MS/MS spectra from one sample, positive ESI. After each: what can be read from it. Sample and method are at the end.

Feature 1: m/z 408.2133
295.1295,49 (C14H19N2O5+)
277.1190,58 (C14H17N2O4+)
261.1447,405 (C11H21N2O5+)
244.1180,87 (C11H18NO5+)
198.1124,107 (C10H16NO3+)
186.0917,48 (C12H12NO+)
165.1020,42 (C9H13N2O+)
132.1017,435 (C6H14NO2+)
130.0496,48 (C5H8NO3+)
120.0806,1000 (C8H10N+)
86.0961,449 (C5H12N+)
84.0441,59 (C4H6NO+)
Interpretation: Likely formula C20H29N3O6 ([M+H]+, ion C20H30N3O6+). Class: Carboxylic acids and derivatives. Confidence 1.00. It comes off at 4.0 min.
Ranked candidates for C20H29N3O6 [M+H]+: CC(C)CC(NC(=O)CCC(NC(=O)C(N)Cc1ccccc1)C(=O)O)C(=O)O (in silico): 16%; other: 84%

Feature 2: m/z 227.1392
227.1394,112 (precursor)
153.1393,53 (C9H17N2+)
153.0910,289 (C9H13O2+)
135.0805,59 (C9H11O+)
114.0909,54 (C6H12NO+)
114.0550,203 (C5H8NO2+)
107.0851,95 (C8H11+)
93.0697,78 (C7H9+)
86.0962,1000 (C5H12N+)
86.0598,597 (C4H8NO+)
81.0698,83 (C6H9+)
79.0540,89 (C6H7+)
72.0444,49 (C3H6NO+)
70.0648,122 (C4H8N+)
69.0697,45 (C5H9+)
68.0493,327 (C4H6N+)
67.0541,50 (C5H7+)
55.0542,80 (C4H7+)
Interpretation: Likely formula C11H18N2O3 ([M+H]+, ion C11H19N2O3+). Class: Carboxylic acids and derivatives. Confidence 1.00. It comes off at 4.1 min.
Ranked candidates for C11H18N2O3 [M+H]+: CC(C)CC1NC(=O)C2C(O)CCN2C1=O: 11%; other: 89%

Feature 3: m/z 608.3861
591.3602,44 (C26H55O14+)
249.1250,51
221.1406,42
177.1135,108
133.0868,598 (C6H13O3+ from *CCOCCOCCO)
89.0601,1000 (C4H9O2+ from *CCOCCO)
87.0444,126 (C4H7O2+)
Interpretation: C26H54O14, seen as [M+NH4]+; assigned to HO-PEG13-OH, OCCOCCOCCOCCOCCOCCOCCOCCOCCOCCOCCOCCOCCO. Class: Organooxygen compounds. Confidence 0.96. It comes off at 4.3 min.
Ranked candidates for C26H54O14 [M+NH4]+: HO-PEG13-OH, OCCOCCOCCOCCOCCOCCOCCOCCOCCOCCOCCOCCOCCO: 96%; other: 4%

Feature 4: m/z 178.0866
178.0863,1000 (precursor)
161.0600,145 (C10H9O2+)
160.0757,393 (C10H10NO+)
149.0470,106 (C8H7NO2+•)
133.0647,838 (C9H9O+)
121.0647,69 (C8H9O+)
121.0520,211 (C7H7NO+•)
120.0445,95 (C7H6NO+)
119.0492,132 (C8H7O+)
117.0571,191 (C8H7N+•)
114.0400,116
109.0651,81 (C7H9O+)
105.0699,103 (C8H9+)
103.0540,88 (C8H7+)
91.0541,384 (C7H7+)
79.0540,84 (C6H7+)
58.0649,204 (C3H8N+)
55.9342,166
Interpretation: Likely formula C10H11NO2 ([M+H]+, ion C10H12NO2+). Confidence 0.75. It comes off at 4.4 min.

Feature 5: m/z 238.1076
179.0706,119 (C10H11O3+)
150.0915,1000 (C9H12NO+)
137.0598,214 (C8H9O2+)
133.0648,91 (C9H9O+)
121.0648,109 (C8H9O+)
118.0651,117 (C8H8N+)
Interpretation: Likely formula C12H15NO4 ([M+H]+, ion C12H16NO4+). Class: Carboxylic acids and derivatives. Confidence 0.98. It comes off at 4.4 min.
Ranked candidates for C12H15NO4 [M+H]+: N-Acetyl-O-methyltyrosine, COc1ccc(CC(NC(C)=O)C(=O)O)cc1: 30%; other: 70%

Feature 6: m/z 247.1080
201.1020,149 (C12H13N2O+)
188.0705,559 (C11H10NO2+ from *C(Cc1c[nH]c2ccccc12)C(=O)O)
184.0756,47 (C12H10NO+)
170.0600,203 (C11H8NO+)
160.0755,55 (C10H10NO+)
159.0915,1000 (C10H11N2+ tryptophan immonium)
146.0599,444 (C9H8NO+)
144.0807,110 (C10H10N+)
142.0651,49 (C10H8N+)
132.0806,288 (C9H10N+ from *Cc1c[nH]c2ccccc12)
130.0650,348 (C9H8N+ indolylmethyl (quinolinium))
118.0650,113 (C8H8N+ from *c1c[nH]c2ccccc12)
Interpretation: C13H14N2O3, seen as [M+H]+. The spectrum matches N-Acetyltryptophan, CC(=O)NC(Cc1c[nH]c2ccccc12)C(=O)O (MSI level 2). Belongs to Carboxylic acids and derivatives. It comes off at 4.5 min.

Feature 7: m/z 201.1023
160.0757,83 (C10H10NO+)
159.0916,1000 (C10H11N2+)
158.0838,43
142.0652,87 (C10H8N+)
132.0806,801 (C9H10N+)
130.0650,119 (C9H8N+)
117.0572,42
Interpretation: Composition C12H13N2O+; not identified further. Possibly formed in the source. Confidence 0.99. It comes off at 4.5 min.

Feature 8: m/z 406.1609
378.1664,170 (C18H24N3O6+)
348.1558,141 (C17H22N3O5+)
217.0819,1000 (C8H13N2O5+)
199.0708,50 (C8H11N2O4+)
189.0867,49 (C7H13N2O4+)
173.0557,102 (C6H9N2O4+)
171.0762,41 (C7H11N2O3+)
162.0910,130 (C10H12NO+)
144.0807,78 (C10H10N+)
132.0802,47 (C9H10N+)
130.0495,54 (C5H8NO3+)
Interpretation: Composition C19H24N3O7+; not identified further. Class: Carboxylic acids and derivatives. Confidence 0.99. It comes off at 4.7 min.

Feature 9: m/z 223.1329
153.0555,323
141.0556,267
139.0511,93
125.0241,249 (C6H5O3+)
121.1019,120 (C9H13+)
111.0445,130 (C6H7O2+)
107.0861,114 (C8H11+)
97.1015,120 (C7H13+)
93.0703,116 (C7H9+)
83.0859,150 (C6H11+)
83.0494,124 (C5H7O+)
83.0131,205 (C4H3O2+)
81.0702,114 (C6H9+)
79.0544,125 (C6H7+)
69.0701,144 (C5H9+)
69.0337,274 (C4H5O+)
55.0545,1000 (C4H7+)
55.0180,83 (C3H3O+)
Interpretation: Composition C13H19O3+; not identified further. Confidence 1.00. It comes off at 4.7 min.

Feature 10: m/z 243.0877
243.0882,595 (precursor)
216.0773,328 (C11H10N3O2+)
200.0809,46 (C11H10N3O+)
198.0660,134 (C11H8N3O+)
174.1024,42
172.0870,1000 (C10H10N3+)
170.0721,50
155.1177,106
145.0762,83 (C9H9N2+)
135.0912,52
Interpretation: [M+H]+ of lumichrome (C12H10N4O2); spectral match. Cc1cc2nc3nc(O)nc(O)c3nc2cc1C. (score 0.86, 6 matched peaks). It comes off at 4.9 min.

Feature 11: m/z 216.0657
216.0660,1000 (precursor)
198.0553,42 (C12H8NO2+)
197.7690,50
188.0709,253 (C11H10NO2+)
171.0442,655 (C11H7O2+)
170.0604,82 (C11H8NO+)
160.0757,172 (C10H10NO+)
159.0683,55
148.0393,660 (C8H6NO2+)
143.0490,381 (C10H7O+)
132.0807,69 (C9H10N+)
131.0489,84 (C9H7O+)
121.0649,90
120.0439,52 (C7H6NO+)
117.0573,56
115.0542,199 (C9H7+)
91.0540,45 (C7H7+)
84.0806,117
Interpretation: Likely formula C12H9NO3 ([M+H]+, ion C12H10NO3+). Confidence 0.86. It comes off at 4.9 min.

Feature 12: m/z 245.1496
199.1441,247 (C10H19N2O2+)
154.0736,159 (C7H10N2O2+•)
120.0807,783 (C8H10N+)
115.1229,679 (C6H15N2+)
113.0232,158 (C5H5O3+)
111.0554,87 (C5H7N2O+)
98.0963,341 (C6H12N+)
98.0598,279 (C5H8NO+)
97.0395,1000 (C4H5N2O+)
86.0959,100 (C5H12N+)
85.0281,240 (C4H5O2+)
84.0441,171 (C4H6NO+)
82.0285,86 (C4H4NO+)
70.0649,914 (C4H8N+)
57.0698,95 (C4H9+)
56.0496,81 (C3H6N+)
55.0541,73 (C4H7+)
55.0178,64 (C3H3O+)
Interpretation: Composition C11H21N2O4+; not identified further. Confidence 0.98. It comes off at 5.0 min.
Ranked candidates for C11H20N2O4 [M+H]+: CCCCCCN=NC(CCC(=O)O)C(=O)O (in silico): 12%; other: 88%

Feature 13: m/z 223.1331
153.0545,301 (C8H9O3+)
141.0546,304 (C7H9O3+)
125.0596,83 (C7H9O2+)
125.0232,221 (C6H5O3+)
121.1011,89 (C9H13+)
111.0439,171 (C6H7O2+)
107.0854,111 (C8H11+)
97.1010,138 (C7H13+)
97.0646,84 (C6H9O+)
93.0697,122 (C7H9+)
83.0854,173 (C6H11+)
83.0490,113 (C5H7O+)
83.0126,238 (C4H3O2+)
81.0697,114 (C6H9+)
79.0541,105 (C6H7+)
69.0697,113 (C5H9+)
69.0333,288 (C4H5O+)
55.0541,1000 (C4H7+)
Interpretation: Composition C13H19O3+; not identified further. Confidence 1.00. It comes off at 5.1 min.

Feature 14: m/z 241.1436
223.1346,578
167.1078,273
153.0555,373
149.1334,192
141.0554,458 (C7H9O3+)
125.0240,511 (C6H5O3+)
121.1018,295 (C9H13+)
111.0443,197 (C6H7O2+)
107.0861,261 (C8H11+)
97.0650,212 (C6H9O+)
93.0703,372 (C7H9+)
83.0494,240 (C5H7O+)
83.0130,291 (C4H3O2+)
81.0702,299 (C6H9+)
79.0545,212 (C6H7+)
69.0700,192 (C5H9+)
69.0337,344 (C4H5O+)
55.0544,1000 (C4H7+)
Interpretation: Likely formula C13H20O4 ([M+H]+, ion C13H21O4+). Confidence 1.00. It comes off at 5.4 min.
Ranked candidates for C13H20O4 [M+H]+: Violapyrone L, Cc1c(O)cc(CCCC(O)C(C)C)oc1=O: 11%; Violapyrone F, Cc1c(O)cc(CCCCC(C)(C)O)oc1=O: 4%; other: 85%

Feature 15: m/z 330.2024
159.1491,1000 (C8H19N2O+)
130.0497,771 (C5H8NO3+)
84.0441,243 (C4H6NO+)
75.0550,477 (C2H7N2O+)
Interpretation: Likely formula C15H27N3O5 ([M+H]+, ion C15H28N3O5+). Class: Carboxylic acids and derivatives. Confidence 0.97. It comes off at 5.4 min.

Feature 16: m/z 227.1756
182.1544,41 (C11H20NO+)
154.1588,92 (C10H20N+)
114.0910,85 (C6H12NO+)
114.0548,89 (C5H8NO2+)
100.1120,40 (C6H14N+)
98.0961,45 (C6H12N+)
86.0961,1000 (C5H12N+)
86.0598,283 (C4H8NO+)
72.0441,65 (C3H6NO+)
70.0648,45 (C4H8N+)
69.0696,81 (C5H9+)
68.0492,147 (C4H6N+)
Interpretation: Composition C12H23N2O2+; not identified further. Class: Carboxylic acids and derivatives. Confidence 1.00. It comes off at 5.5 min.

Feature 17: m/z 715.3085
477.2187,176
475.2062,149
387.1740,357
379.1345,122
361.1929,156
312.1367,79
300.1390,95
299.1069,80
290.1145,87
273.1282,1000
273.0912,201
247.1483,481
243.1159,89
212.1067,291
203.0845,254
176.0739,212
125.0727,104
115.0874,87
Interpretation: Unknown. It comes off at 5.8 min.

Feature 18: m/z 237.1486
237.1477,222 (precursor)
153.0545,531 (C8H9O3+)
141.0545,446 (C7H9O3+)
125.0597,148 (C7H9O2+)
125.0232,348 (C6H5O3+)
111.0439,220 (C6H7O2+)
107.0852,160 (C8H11+)
97.1010,149 (C7H13+)
97.0646,199 (C6H9O+)
95.0853,203 (C7H11+)
93.0696,262 (C7H9+)
83.0489,167 (C5H7O+)
83.0125,284 (C4H3O2+)
81.0697,162 (C6H9+)
69.0696,376 (C5H9+)
69.0333,354 (C4H5O+)
55.9342,264
55.0541,1000 (C4H7+)
Interpretation: Composition C14H21O3+; not identified further. Confidence 1.00. It comes off at 5.9 min.

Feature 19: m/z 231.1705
171.1492,720 (C9H19N2O+)
159.1487,55 (C8H19N2O+)
129.1383,152 (C7H17N2+)
126.0907,60 (C7H12NO+)
116.0703,44 (C5H10NO2+)
101.0708,565 (C4H9N2O+)
87.0550,1000 (C3H7N2O+)
84.0806,110 (C5H10N+)
75.0550,122 (C2H7N2O+)
69.0445,47 (C3H5N2+)
59.0602,206 (C2H7N2+)
55.0178,43 (C3H3O+)
Interpretation: Likely formula C11H22N2O3 ([M+H]+, ion C11H23N2O3+). Class: Carboxylic acids and derivatives. Confidence 0.99. It comes off at 6.0 min.

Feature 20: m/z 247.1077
247.1077,173 (precursor)
229.0973,67 (C13H13N2O2+)
201.1021,1000 (C12H13N2O+)
188.0944,46
175.0866,318 (C10H11N2O+)
173.1072,75 (C11H13N2+)
Interpretation: Likely formula C13H14N2O3 ([M+H]+, ion C13H15N2O3+). Confidence 0.98. It comes off at 6.0 min.
Ranked candidates for C13H14N2O3 [M+H]+: Cc1nc2cccc(OC(C)C(=O)O)c2nc1C (in silico): 6%; 2-[(6-methoxyquinolin-8-yl)amino]propanoic acid, COc1cc(NC(C)C(=O)O)c2ncccc2c1: 4%; other: 90%

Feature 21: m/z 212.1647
166.1591,359 (C11H20N+)
149.1323,445 (C11H17+)
121.1011,184 (C9H13+)
111.0801,184 (C7H11O+)
107.0854,407 (C8H11+)
97.0645,212 (C6H9O+)
95.0852,199 (C7H11+)
93.0696,652 (C7H9+)
86.0598,159 (C4H8NO+)
83.0853,740 (C6H11+)
81.0696,698 (C6H9+)
79.0540,302 (C6H7+)
70.0649,191 (C4H8N+)
69.0696,966 (C5H9+)
67.0540,520 (C5H7+)
57.0697,265 (C4H9+)
55.0541,1000 (C4H7+)
55.0177,149 (C3H3O+)
Interpretation: Composition C12H22NO2+; not identified further. Confidence 1.00. It comes off at 6.2 min.
Ranked candidates: 12-amino-12-oxododecanoic acid, NC(=O)CCCCCCCCCCC(=O)O as [M+H-H2O]+ (in silico): 6%; azacyclotridecane-2,13-dione, O=C1CCCCCCCCCCC(=O)N1 as [M+H]+: 6%; other: 88%

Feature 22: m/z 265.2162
135.1164,137 (C10H15+)
131.0851,73 (C10H11+)
123.1166,187 (C9H15+)
122.0713,91
121.1010,226 (C9H13+)
109.1010,653 (C8H13+)
107.0855,133 (C8H11+)
97.1009,77 (C7H13+)
97.0644,75 (C6H9O+)
95.0853,918 (C7H11+)
93.0697,286 (C7H9+)
91.0547,76 (C7H7+)
83.0853,109 (C6H11+)
81.0696,1000 (C6H9+)
79.0540,220 (C6H7+)
69.0697,205 (C5H9+)
67.0540,787 (C5H7+)
55.0541,279 (C4H7+)
Interpretation: Composition C17H29O2+; not identified further. Confidence 1.00. It comes off at 6.3 min.

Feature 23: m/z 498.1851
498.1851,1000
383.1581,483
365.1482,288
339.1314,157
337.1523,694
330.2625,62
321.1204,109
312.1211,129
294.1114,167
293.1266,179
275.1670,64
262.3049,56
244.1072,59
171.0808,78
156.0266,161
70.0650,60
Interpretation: Not annotated. It comes off at 6.4 min.

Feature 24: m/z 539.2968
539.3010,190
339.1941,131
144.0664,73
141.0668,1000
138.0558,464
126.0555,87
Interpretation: No confident match or formula. It comes off at 6.8 min.

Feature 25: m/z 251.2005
135.1166,128 (C10H15+)
133.1011,73 (C10H13+)
123.1168,57 (C9H15+)
121.1010,130 (C9H13+)
119.0856,73 (C9H11+)
111.0802,66 (C7H11O+)
110.0714,103
109.1011,378 (C8H13+)
107.0854,126 (C8H11+)
95.0854,1000 (C7H11+)
93.0697,227 (C7H9+)
91.0541,92 (C7H7+)
83.0852,128 (C6H11+)
81.0697,856 (C6H9+)
79.0540,203 (C6H7+)
69.0697,95 (C5H9+)
67.0540,603 (C5H7+)
55.0541,134 (C4H7+)
Interpretation: Composition C16H27O2+; not identified further. Class: Fatty Acyls. Confidence 1.00. It comes off at 6.9 min.

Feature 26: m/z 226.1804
180.1748,266 (C12H22N+)
163.1482,231 (C12H19+)
121.1010,224 (C9H13+)
110.0963,108 (C7H12N+)
107.0854,344 (C8H11+)
100.0756,112 (C5H10NO+)
97.1010,289 (C7H13+)
97.0646,184 (C6H9O+)
95.0854,559 (C7H11+)
93.0697,321 (C7H9+)
86.0598,129
83.0853,510 (C6H11+)
81.0696,630 (C6H9+)
79.0540,331 (C6H7+)
69.0696,377 (C5H9+)
67.0540,307 (C5H7+)
57.0697,381 (C4H9+)
55.0541,1000 (C4H7+)
Interpretation: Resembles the [M+H-H2O]+ spectrum of FA 13:1;O2 (m/z 227.1642); the precursor differs by +HN -O. That gives C13H24NO2+. Suggests O replaced by NH (such as acid to amide). The formula is firmer than the structure. It comes off at 6.9 min.

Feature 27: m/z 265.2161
147.1163,64 (C11H15+)
135.1163,70 (C10H15+)
123.1167,122 (C9H15+)
121.1010,128 (C9H13+)
109.1009,305 (C8H13+)
107.0853,79 (C8H11+)
105.0699,40 (C8H9+)
97.1010,58 (C7H13+)
95.0853,1000 (C7H11+)
93.0697,189 (C7H9+)
91.0539,68 (C7H7+)
83.0855,48 (C6H11+)
81.0696,915 (C6H9+)
79.0541,84 (C6H7+)
69.0697,102 (C5H9+)
67.0540,461 (C5H7+)
55.0541,148 (C4H7+)
Interpretation: Composition C17H29O2+; not identified further. Class: Fatty Acyls. Confidence 1.00. It comes off at 7.4 min.

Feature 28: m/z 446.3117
446.3129,606 (precursor)
428.3016,455 (C23H42NO6+)
382.2953,135 (C22H40NO4+)
298.2748,123 (C18H36NO2+)
272.1868,166
263.2371,108 (C18H31O+)
148.0604,991 (C5H10NO4+)
142.0497,80 (C6H8NO3+)
130.0497,1000 (C5H8NO3+)
114.0549,115 (C5H8NO2+)
109.1011,81 (C8H13+)
102.0547,402 (C4H8NO2+)
97.1011,117 (C7H13+)
95.0854,158 (C7H11+)
84.0442,956 (C4H6NO+)
83.0853,135 (C6H11+)
81.0697,181 (C6H9+)
69.0697,104 (C5H9+)
Interpretation: Likely formula C23H43NO7 ([M+H]+, ion C23H44NO7+). Class: Carboxylic acids and derivatives. Confidence 0.97. It comes off at 7.5 min.
Ranked candidates for C23H43NO7 [M+H]+: CCCCCCCCC(O)C(O)CCCCCCCC(=O)NC(CCC(=O)O)C(=O)O (in silico): 6%; O=C(O)CCC(NC(=O)CC(O)CCCCCCCCCCCCCCCO)C(=O)O (in silico): 5%; CCCCCC(OC(=O)CCC(N)C(=O)O)C(O)CCCCCCCCCCC(=O)O: 5%; other: 84%

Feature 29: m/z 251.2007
133.1019,80 (C10H13+)
131.0857,68 (C10H11+)
123.1165,100 (C9H15+)
121.1014,98 (C9H13+)
110.0715,148
109.1010,502 (C8H13+)
107.0854,184 (C8H11+)
95.0853,1000 (C7H11+)
93.0699,189 (C7H9+)
91.0542,67 (C7H7+)
83.0852,80 (C6H11+)
81.0697,810 (C6H9+)
79.0540,207 (C6H7+)
78.8786,53
69.0696,125 (C5H9+)
67.0540,832 (C5H7+)
55.0541,211 (C4H7+)
Interpretation: Composition C16H27O2+; not identified further. Confidence 1.00. It comes off at 7.6 min.

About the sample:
Organism or sample type: Amycolatopsis japonicum
Instrument: Orbitrap ID-X
Preparation in this study: Agar plate cultures sampled spatially; non-targeted LC-MS/MS on Orbitrap ID-X.
Run details: setting: agar plate
Project: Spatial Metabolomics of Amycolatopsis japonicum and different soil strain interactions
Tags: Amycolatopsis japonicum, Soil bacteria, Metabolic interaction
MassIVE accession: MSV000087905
